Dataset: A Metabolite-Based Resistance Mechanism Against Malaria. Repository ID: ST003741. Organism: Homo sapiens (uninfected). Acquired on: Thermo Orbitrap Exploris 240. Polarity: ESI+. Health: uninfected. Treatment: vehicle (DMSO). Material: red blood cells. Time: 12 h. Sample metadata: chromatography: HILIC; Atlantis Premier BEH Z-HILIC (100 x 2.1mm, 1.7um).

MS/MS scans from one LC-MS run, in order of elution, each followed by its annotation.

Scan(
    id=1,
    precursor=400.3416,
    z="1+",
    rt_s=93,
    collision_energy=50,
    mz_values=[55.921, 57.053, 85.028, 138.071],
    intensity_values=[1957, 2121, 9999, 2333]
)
Ion formula C23H46NO4+; adduct and structure open. Likely class: Fatty Acyls. (p = 0.96).
Assigned peaks: m/z 85.028 C4H5O2+

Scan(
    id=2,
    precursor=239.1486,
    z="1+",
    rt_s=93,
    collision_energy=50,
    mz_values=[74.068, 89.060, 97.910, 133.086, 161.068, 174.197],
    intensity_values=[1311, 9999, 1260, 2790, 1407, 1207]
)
Ion C10H23O6+, likely [M+H]+ of C10H22O6; structure open. (p = 0.90).
Assigned peaks: m/z 89.060 C4H9O2+; m/z 133.086 C6H13O3+
Structure candidates for C10H22O6 [M+H]+, most likely first: pentaethylene glycol, OCCOCCOCCOCCOCCO, p=28%; something else, p=72%

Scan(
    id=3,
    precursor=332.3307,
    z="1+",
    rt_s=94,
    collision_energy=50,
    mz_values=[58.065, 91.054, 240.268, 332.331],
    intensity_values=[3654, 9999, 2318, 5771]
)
[M]+ of C23H42N: Benzyl-dimethyl-tetradecylammonium, CCCCCCCCCCCCCC[N+](C)(C)Cc1ccccc1, or an isomer much like it. Likely class: Benzene and substituted derivatives. (p = 0.97).
Assigned peaks: m/z 58.065 C3H8N+; m/z 91.054 C7H7+; m/z 240.268 C16H34N+ (loss of C7H8); m/z 332.331 C23H42N+ (precursor)
Structure candidates for C23H42N [M]+, most likely first: Benzyl-dimethyl-tetradecylammonium, CCCCCCCCCCCCCC[N+](C)(C)Cc1ccccc1, p=97%; something else, p=3%
